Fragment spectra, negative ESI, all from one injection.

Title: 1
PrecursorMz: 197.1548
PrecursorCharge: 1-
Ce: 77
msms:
  - [197.1549, 999, "precursor"]
  - [153.1290, 66, "C10H17O- (loss of C2H4O)"]
  - [149.8706, 20]
  - [140.0846, 42]
  - [59.0140, 41, "C2H3O2- (loss of C10H18)"]
  - [57.0346, 26, "C3H5O- (loss of C9H16O)"]
Interpretation: Composition C12H21O2-; not identified further. Confidence 1.00. Eluted at 0.8 min.

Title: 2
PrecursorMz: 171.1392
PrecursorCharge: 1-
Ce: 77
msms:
  - [171.1394, 999, "precursor"]
  - [153.0930, 17]
  - [127.1133, 37, "C8H15O- (loss of C2H4O)"]
  - [59.0138, 21, "C2H3O2- (loss of C8H16)"]
Interpretation: Likely formula C10H20O2 ([M-H]-, ion C10H19O2-). Confidence 0.91. Eluted at 0.9 min.

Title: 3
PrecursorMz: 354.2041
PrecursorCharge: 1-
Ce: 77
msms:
  - [354.2051, 232, "precursor"]
  - [310.2142, 210, "C16H28N3O3- (loss of CO2)"]
  - [223.1091, 306, "C11H15N2O3- (loss of C6H13NO2)"]
  - [199.1823, 101, "C11H23N2O- (loss of C6H5NO4)"]
  - [197.1295, 97, "C10H17N2O2- (loss of C7H11NO3)"]
  - [180.1036, 192, "C10H14NO2- (loss of C7H14N2O3)"]
  - [179.1194, 97, "C10H15N2O- (loss of C7H13NO4)"]
  - [130.0877, 999, "C6H12NO2-"]
Interpretation: Composition C17H28N3O5-; not identified further. Confidence 1.00. Eluted at 2.1 min.

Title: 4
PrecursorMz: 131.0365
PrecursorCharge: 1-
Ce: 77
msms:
  - [131.0364, 999, "precursor"]
  - [104.0256, 64]
  - [100.9339, 60]
  - [90.0099, 270, "C4N3- (loss of C2H3N)"]
  - [89.0147, 519]
  - [65.0147, 592, "C3HN2- (loss of C3H2N2)"]
  - [64.0068, 187, "C3N2-•"]
  - [62.0038, 30, "C4N- (loss of C2H3N3)"]
  - [41.9987, 61]
  - [41.0146, 84]
Interpretation: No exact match. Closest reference: Purine, c1ncc2[nH]cnc2n1 ([M-H]- 119.0363), shifted by +12.0000 (+C). That gives C6H4N4 ([M-H]-). The formula is firmer than the structure. Eluted at 1.5 min.

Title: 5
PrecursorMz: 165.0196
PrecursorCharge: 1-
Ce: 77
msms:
  - [165.0204, 157, "precursor"]
  - [121.0299, 999, "C7H5O2- (loss of CO2)"]
  - [77.0397, 59, "C6H5- (loss of C2O4)"]
  - [69.9543, 58]
  - [60.9554, 56]
Interpretation: Likely formula C8H6O4 ([M-H]-, ion C8H5O4-). Confidence 0.99. Eluted at 6.8 min.
Chance of each structure for C8H6O4 [M-H]-: Terephthalic acid, O=C(O)c1ccc(C(=O)O)cc1, p=0.48 | none of these, p=0.52

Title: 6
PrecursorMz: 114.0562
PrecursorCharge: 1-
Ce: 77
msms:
  - [114.0563, 999, "precursor"]
  - [96.9333, 5]
  - [86.0249, 10, "C3H4NO2- (loss of C2H4)"]
  - [68.0506, 11, "C4H6N- (loss of CH2O2)"]
Interpretation: Composition C5H8NO2-; not identified further. Confidence 1.00. Eluted at 7.2 min.

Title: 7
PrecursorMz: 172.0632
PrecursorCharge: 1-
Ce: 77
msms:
  - [172.0630, 999, "precursor"]
  - [145.0528, 182, "C7H5N4- (loss of HCN)"]
  - [131.0367, 175]
  - [130.0413, 877, "C7H4N3- (loss of CH2N2)"]
  - [118.0417, 105, "C6H4N3- (loss of C2H2N2)"]
  - [106.0414, 278, "C5H4N3- (loss of C3H2N2)"]
  - [89.0147, 169]
  - [66.0100, 154]
  - [65.0147, 301, "C3HN2- (loss of C5H5N3)"]
  - [41.0147, 168]
Interpretation: Composition C8H6N5-; not identified further. Confidence 1.00. Eluted at 1.5 min.

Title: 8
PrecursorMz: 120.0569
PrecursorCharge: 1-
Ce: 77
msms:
  - [120.0569, 999, "precursor"]
  - [105.0333, 19, "C5H3N3-•"]
  - [90.0099, 37, "C4N3- (loss of C2H6)"]
  - [79.0303, 64, "C4H3N2- (loss of C2H3N)"]
  - [77.9696, 25]
  - [65.9984, 17]
  - [65.0146, 83, "C3HN2- (loss of C3H5N)"]
  - [64.0068, 29, "C3N2-•"]
  - [52.0194, 23, "C3H2N- (loss of C3H4N2)"]
  - [50.0040, 15, "C3N- (loss of C3H6N2)"]
  - [41.9986, 22]
  - [41.0146, 117]
Interpretation: Composition C6H6N3-; not identified further. Confidence 1.00. Eluted at 1.5 min.

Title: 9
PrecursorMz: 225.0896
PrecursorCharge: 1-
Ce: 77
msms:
  - [225.0911, 434, "precursor"]
  - [198.0790, 851, "C10H8N5- (loss of HCN)"]
  - [185.0718, 514, "C9H7N5-•"]
  - [183.0695, 464]
  - [171.0685, 646, "C9H7N4- (loss of C2H2N2)"]
  - [159.0679, 602, "C8H7N4- (loss of C3H2N2)"]
  - [157.0527, 452, "C8H5N4- (loss of C3H4N2)"]
  - [156.0574, 462, "C9H6N3- (loss of C2H3N3)"]
  - [106.0413, 485, "C5H4N3- (loss of C6H5N3)"]
  - [66.0101, 621]
  - [65.0147, 999, "C3HN2- (loss of C8H8N4)"]
Interpretation: Likely formula C11H10N6 ([M-H]-, ion C11H9N6-). Confidence 0.93. Eluted at 1.5 min.

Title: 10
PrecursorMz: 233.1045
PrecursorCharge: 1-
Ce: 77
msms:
  - [233.1052, 376, "precursor"]
  - [214.9144, 568]
  - [165.0666, 143, "C8H9N2O2- (loss of C3H4N2)"]
  - [153.0672, 999, "C7H9N2O2- (loss of C4H4N2)"]
  - [152.0605, 107]
  - [124.8334, 86]
  - [67.0302, 180, "C3H3N2- (loss of C8H10N2O2)"]
Interpretation: Composition C11H13N4O2-; not identified further. Class: Carboxylic acids and derivatives. Confidence 1.00. Eluted at 1.8 min.

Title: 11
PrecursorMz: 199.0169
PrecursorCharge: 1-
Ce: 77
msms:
  - [199.0169, 999, "precursor"]
  - [170.9856, 656, "C7H4ClO3- (loss of C2H4)"]
  - [169.9785, 109, "C7H3ClO3-•"]
  - [126.9957, 379, "C6H4ClO- (loss of C3H4O2)"]
  - [125.9879, 488, "C6H3ClO-•"]
Interpretation: Likely formula C9H9ClO3 ([M-H]-, ion C9H8ClO3-). Confidence 0.98. Eluted at 0.8 min.

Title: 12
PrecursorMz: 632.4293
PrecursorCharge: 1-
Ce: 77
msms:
  - [253.2174, 999, "C16H29O2-"]
  - [227.2022, 91, "C14H27O2-"]
  - [225.1861, 163, "C14H25O2-"]
  - [199.1705, 659, "C12H23O2-"]
  - [140.0121, 77, "C2H7NO4P-"]
  - [78.9592, 258, "O3P-"]
Interpretation: PE 12:0_16:1, C33H64NO8P, [M-H]-; phosphatidylethanolamine by its class-specific fragments. Chain lengths come from the fragments; sn-positions and double-bond positions are open. Eluted at 0.9 min.

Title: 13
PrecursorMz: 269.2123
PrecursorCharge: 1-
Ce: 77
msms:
  - [269.2126, 971, "precursor"]
  - [251.2039, 60]
  - [225.2232, 107, "C15H29O- (loss of CO2)"]
  - [206.9646, 42]
  - [181.1597, 62, "C12H21O- (loss of C4H8O2)"]
  - [129.0567, 58, "C6H9O3- (loss of C10H20)"]
  - [113.0608, 46, "C6H9O2- (loss of C10H20O)"]
  - [72.9931, 215, "C2HO3- (loss of C14H28)"]
  - [72.9889, 41]
  - [59.0139, 999, "C2H3O2-"]
  - [57.0347, 49, "C3H5O-"]
Interpretation: Composition C16H29O3-; not identified further. Possibly formed in the source. Confidence 0.99. Eluted at 0.9 min.

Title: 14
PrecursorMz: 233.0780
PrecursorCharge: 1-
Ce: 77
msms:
  - [143.0466, 621, "C5H7N2O3- (loss of C3H6O3)"]
  - [76.8928, 342]
  - [63.0511, 366]
  - [59.0141, 999, "C2H3O2- (loss of C6H10N2O4)"]
Interpretation: Composition C8H13N2O6-; not identified further. Confidence 0.93. Eluted at 5.9 min.

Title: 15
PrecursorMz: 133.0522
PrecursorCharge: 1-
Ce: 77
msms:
  - [133.0515, 625, "precursor"]
  - [106.0413, 650, "C5H4N3- (loss of HCN)"]
  - [92.0257, 167, "C4H2N3- (loss of C2H3N)"]
  - [91.0304, 318, "C5H3N2- (loss of CH2N2)"]
  - [82.0412, 90]
  - [81.0461, 88]
  - [67.0304, 114, "C3H3N2- (loss of C3H2N2)"]
  - [66.0101, 86]
  - [65.0146, 999, "C3HN2- (loss of C3H4N2)"]
  - [64.0195, 57, "C4H2N- (loss of C2H3N3)"]
  - [50.0038, 61, "C3N- (loss of C3H5N3)"]
  - [41.9986, 77]
  - [41.0146, 309]
  - [40.0194, 56, "C2H2N- (loss of C4H3N3)"]
Interpretation: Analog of Adenine (Nc1ncnc2nc[nH]c12); mass difference -0.9952, +CH -N. Ion C6H5N4-, neutral C6H6N4. The link is tentative. Eluted at 1.5 min.

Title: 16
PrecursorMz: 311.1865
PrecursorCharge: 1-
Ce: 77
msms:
  - [267.1968, 178, "C16H27O3- (loss of CO2)"]
  - [249.1861, 48, "C16H25O2- (loss of CH2O3)"]
  - [223.2069, 999, "C15H27O- (loss of C2O4)"]
  - [183.0122, 184]
  - [119.0503, 74, "C8H7O- (loss of C9H20O4)"]
  - [79.9575, 216]
Interpretation: Likely formula C17H28O5 ([M-H]-, ion C17H27O5-). Confidence 0.96. Eluted at 0.9 min.
Chance of each structure for C17H28O5 [M-H]-: 11-(2-hydroxy-3,4-dimethyl-5-oxofuran-2-yl)undecanoic acid, CC1=C(C)C(O)(CCCCCCCCCCC(=O)O)OC1=O, p=0.30 | COC(C)(C)CCCC(C)CC=C(C(=O)O)C(C)=CC(=O)O, p=0.07 | none of these, p=0.63

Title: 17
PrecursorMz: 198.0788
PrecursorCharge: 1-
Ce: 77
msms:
  - [198.0797, 737, "precursor"]
  - [179.9860, 566]
  - [171.0685, 999, "C9H7N4- (loss of HCN)"]
  - [166.1173, 341]
  - [157.0527, 584, "C8H5N4- (loss of C2H3N)"]
  - [156.0579, 866]
  - [130.0413, 622, "C7H4N3- (loss of C3H4N2)"]
  - [129.0467, 322, "C8H5N2- (loss of C2H3N3)"]
  - [116.0259, 345]
  - [114.8938, 302]
  - [106.0421, 450, "C5H4N3- (loss of C5H4N2)"]
  - [105.0464, 517, "C6H5N2- (loss of C4H3N3)"]
  - [84.9866, 317]
  - [65.0146, 853, "C3HN2- (loss of C7H7N3)"]
Interpretation: Likely formula C10H9N5 ([M-H]-, ion C10H8N5-). Confidence 0.93. Eluted at 1.5 min.

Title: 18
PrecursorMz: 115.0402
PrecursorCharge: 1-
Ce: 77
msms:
  - [115.0402, 735, "precursor"]
  - [97.0303, 150, "C5H5O2- (loss of H2O)"]
  - [73.0410, 181]
  - [71.0504, 999, "C4H7O- (loss of CO2)"]
Interpretation: Likely formula C5H8O3 ([M-H]-, ion C5H7O3-). Confidence 1.00. Eluted at 4.8 min.
Chance of each structure for C5H8O3 [M-H]-: 5-oxopentanoate, O=CCCCC(=O)O, p=0.17 | 4-hydroxypent-3-enoic acid, CC(O)=CCC(=O)O, p=0.05 | none of these, p=0.78

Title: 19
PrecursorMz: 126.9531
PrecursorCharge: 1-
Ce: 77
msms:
  - [126.9531, 547, "precursor"]
  - [80.9653, 578, "HO3S- (loss of CH2S)"]
  - [79.9575, 999]
  - [63.9627, 76]
  - [59.0139, 55]
  - [44.9983, 132, "CHO2- (loss of H2OS2)"]
Interpretation: Likely formula CH4O3S2 ([M-H]-, ion CH3O3S2-). Confidence 0.99. Eluted at 2.2 min.
Chance of each structure for CH4O3S2 [M-H]-: sulfanylmethanesulfonic acid, O=S(=O)(O)CS, p=0.38 | sulfosulfanylmethane, CSS(=O)(=O)O, p=0.37 | none of these, p=0.25

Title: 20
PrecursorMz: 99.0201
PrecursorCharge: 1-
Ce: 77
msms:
  - [99.0204, 982, "precursor"]
  - [41.9986, 999, "CNO- (loss of C2H3NO)"]
  - [41.0146, 594]
Interpretation: Likely formula C3H4N2O2 ([M-H]-, ion C3H3N2O2-). Confidence 0.98. Eluted at 1.4 min.
Chance of each structure for C3H4N2O2 [M-H]-: Hydantoin, O=C1CNC(=O)N1, p=0.15 | 2-amino-1,3-oxazol-4-one, NC1=NC(=O)CO1, p=0.09 | N#CNC(=O)CO (in silico), p=0.07 | none of these, p=0.69

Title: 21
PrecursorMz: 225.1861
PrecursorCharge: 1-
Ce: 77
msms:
  - [225.1862, 999, "precursor"]
  - [207.1761, 8, "C14H23O- (loss of H2O)"]
  - [181.1601, 13, "C12H21O- (loss of C2H4O)"]
  - [168.0790, 7]
  - [131.9565, 5]
  - [99.0455, 7, "C5H7O2- (loss of C9H18)"]
  - [97.0663, 7, "C6H9O- (loss of C8H16O)"]
  - [74.9909, 10]
  - [59.9673, 7]
  - [59.0139, 10, "C2H3O2- (loss of C12H22)"]
  - [57.0346, 7, "C3H5O- (loss of C11H20O)"]
Interpretation: Composition C14H25O2-; not identified further. Possibly formed in the source. Confidence 1.00. Eluted at 0.8 min.

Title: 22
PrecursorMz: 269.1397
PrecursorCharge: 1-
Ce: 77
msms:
  - [225.1484, 140]
  - [195.1395, 204, "C12H19O2- (loss of C2H2O3)"]
  - [155.0825, 42]
  - [96.9603, 49]
  - [79.9576, 41]
  - [72.9932, 999, "C2HO3- (loss of C12H20O2)"]
Interpretation: Composition C14H21O5-; not identified further. Confidence 1.00. Eluted at 1.6 min.

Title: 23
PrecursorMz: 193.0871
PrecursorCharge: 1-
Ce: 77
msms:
  - [193.0872, 999, "precursor"]
  - [165.0559, 459, "C9H9O3- (loss of C2H4)"]
  - [164.0482, 201, "C9H8O3-•"]
  - [121.0661, 385, "C8H9O- (loss of C3H4O2)"]
  - [121.0299, 29, "C7H5O2- (loss of C4H8O)"]
  - [120.0583, 718, "C8H8O-•"]
Interpretation: Likely formula C11H14O3 ([M-H]-, ion C11H13O3-). Class: Benzene and substituted derivatives. Confidence 0.99. Eluted at 0.8 min.

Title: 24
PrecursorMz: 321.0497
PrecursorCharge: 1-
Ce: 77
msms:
  - [321.0484, 95, "precursor"]
  - [195.0069, 235, "C5H8O6P- (loss of C5H6N2O2)"]
  - [166.8492, 77]
  - [125.0357, 356, "C5H5N2O2- (loss of C5H9O6P)"]
  - [96.9699, 136, "H2O4P-"]
  - [78.9592, 999, "O3P-"]
Interpretation: Composition C10H14N2O8P-; not identified further. Confidence 1.00. Eluted at 10.3 min.

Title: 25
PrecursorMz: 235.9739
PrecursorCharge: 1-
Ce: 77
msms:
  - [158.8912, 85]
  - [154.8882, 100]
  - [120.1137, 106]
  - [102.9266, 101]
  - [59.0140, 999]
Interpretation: Not annotated. Eluted at 8.7 min.

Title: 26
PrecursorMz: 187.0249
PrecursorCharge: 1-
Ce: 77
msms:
  - [160.8663, 307]
  - [125.0246, 999, "C6H5O3- (loss of CH2O3)"]
  - [99.0452, 590, "C5H7O2- (loss of C2O4)"]
  - [59.0142, 331, "C2H3O2- (loss of C5H4O4)"]
Interpretation: Composition C7H7O6-; not identified further. Confidence 1.00. Eluted at 11.3 min.

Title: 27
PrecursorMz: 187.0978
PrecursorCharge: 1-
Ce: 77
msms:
  - [187.0975, 349, "precursor"]
  - [179.2243, 123]
  - [125.0974, 999, "C8H13O- (loss of CH2O3)"]
  - [119.9794, 117]
  - [97.0659, 181, "C6H9O- (loss of C3H6O3)"]
  - [94.9248, 131]
Interpretation: Likely formula C9H16O4 ([M-H]-, ion C9H15O4-). Confidence 0.97. Eluted at 7.9 min.
Chance of each structure for C9H16O4 [M-H]-: Azelaic acid, O=C(O)CCCCCCCC(=O)O, p=0.41 | none of these, p=0.59

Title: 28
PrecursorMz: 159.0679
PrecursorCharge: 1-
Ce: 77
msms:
  - [159.0679, 999, "precursor"]
  - [144.0447, 106, "C7H4N4-•"]
  - [132.0569, 521, "C7H6N3- (loss of HCN)"]
  - [123.9028, 122]
  - [119.0495, 142, "C6H5N3-•"]
  - [118.0409, 393, "C6H4N3- (loss of C2H3N)"]
  - [106.0413, 154, "C5H4N3- (loss of C3H3N)"]
  - [91.0307, 94, "C5H3N2- (loss of C3H4N2)"]
  - [90.0100, 97, "C4N3- (loss of C4H7N)"]
  - [78.9590, 68]
  - [66.0100, 90]
  - [65.0145, 297, "C3HN2- (loss of C5H6N2)"]
  - [47.9681, 66]
Interpretation: Composition C8H7N4-; not identified further. Confidence 1.00. Eluted at 1.5 min.

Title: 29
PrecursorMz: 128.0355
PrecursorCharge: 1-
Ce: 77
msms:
  - [128.0356, 999, "precursor"]
  - [84.0456, 6, "C4H6NO- (loss of CO2)"]
  - [82.0297, 7, "C4H4NO- (loss of CH2O2)"]
Interpretation: Composition C5H6NO3-; not identified further. Class: Carboxylic acids and derivatives. Confidence 1.00. Eluted at 7.6 min.

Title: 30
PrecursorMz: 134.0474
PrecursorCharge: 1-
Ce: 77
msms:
  - [134.0475, 999, "precursor"]
  - [107.0364, 113, "C4H3N4- (loss of HCN)"]
  - [92.0253, 26, "C4H2N3- (loss of CH2N2)"]
  - [80.9652, 47]
  - [79.9573, 11]
  - [65.0146, 20, "C3HN2- (loss of C2H3N3)"]
  - [41.0145, 5]
Interpretation: [M-H]- of C5H5N5: Adenine, Nc1nc[nH]c2ncnc1-2. Confidence 0.91. Eluted at 2.3 min.
Chance of each structure for C5H5N5 [M-H]-: Adenine, Nc1nc[nH]c2ncnc1-2, p=0.91 | none of these, p=0.09

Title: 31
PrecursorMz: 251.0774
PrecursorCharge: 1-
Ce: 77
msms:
  - [251.0768, 590, "precursor"]
  - [177.1201, 371]
  - [168.1074, 440]
  - [87.0090, 999, "C3H3O3- (loss of C6H12O5)"]
  - [85.0299, 398, "C4H5O2- (loss of C5H10O6)"]
Interpretation: Composition C9H15O8-; not identified further. Confidence 0.98. Eluted at 10.1 min.
Chance of each structure for C9H16O8 [M-H]-: 2,3,4,6,7-pentahydroxy-8-oxononanoic acid, CC(=O)C(O)C(O)CC(O)C(O)C(O)C(=O)O, p=0.07 | COCC(O)C1OC(O)(C(=O)O)CC(O)C1O, p=0.06 | CC(O)C(O)C1OC(O)(C(=O)O)CC(O)C1O (in silico), p=0.03 | none of these, p=0.84

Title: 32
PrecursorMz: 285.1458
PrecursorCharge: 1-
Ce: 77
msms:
  - [277.8113, 168]
  - [253.1203, 364, "C12H17N2O4- (loss of CH4O)"]
  - [209.1313, 275]
  - [159.1296, 155]
  - [140.0718, 391, "C7H10NO2- (loss of C6H11NO3)"]
  - [139.0509, 999, "C6H7N2O2- (loss of C7H14O3)"]
  - [74.0426, 143]
  - [51.9866, 169]
Interpretation: Likely formula C13H22N2O5 ([M-H]-, ion C13H21N2O5-). Class: Carboxylic acids and derivatives. Confidence 0.96. Eluted at 1.8 min.

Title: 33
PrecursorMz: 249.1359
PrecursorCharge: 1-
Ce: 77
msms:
  - [249.1376, 204, "precursor"]
  - [243.9459, 106]
  - [169.0986, 999, "C8H13N2O2- (loss of C4H4N2)"]
  - [163.0767, 169, "C10H11O2- (loss of C2H6N4)"]
  - [134.0375, 203, "C8H6O2-•"]
  - [75.9732, 110]
  - [73.0297, 305, "C3H5O2- (loss of C9H12N4)"]
  - [67.0304, 178, "C3H3N2- (loss of C9H14N2O2)"]
  - [59.0140, 278, "C2H3O2- (loss of C10H14N4)"]
Interpretation: Likely formula C12H18N4O2 ([M-H]-, ion C12H17N4O2-). Confidence 0.98. Eluted at 1.0 min.
Chance of each structure for C12H18N4O2 [M-H]-: Cyclo(histidyl-leucyl), CC(C)CC1NC(=O)C(Cc2cnc[nH]2)NC1=O, p=0.48 | 3,6-diethoxy-2-(1H-imidazol-5-ylmethyl)-2,5-dihydropyrazine, CCOC1=NC(Cc2cnc[nH]2)C(OCC)=NC1, p=0.04 | none of these, p=0.48

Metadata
Organism: Escherichia coli
Mass spectrometer: Thermo Orbitrap Exploris 240
Preparation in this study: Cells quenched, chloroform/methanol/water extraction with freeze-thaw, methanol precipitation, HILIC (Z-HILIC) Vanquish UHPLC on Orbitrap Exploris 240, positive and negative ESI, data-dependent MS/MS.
Material: bacterial cell pellet
Strain: clinical isolate
Dose: 4x MIC
Time: 0 h
Data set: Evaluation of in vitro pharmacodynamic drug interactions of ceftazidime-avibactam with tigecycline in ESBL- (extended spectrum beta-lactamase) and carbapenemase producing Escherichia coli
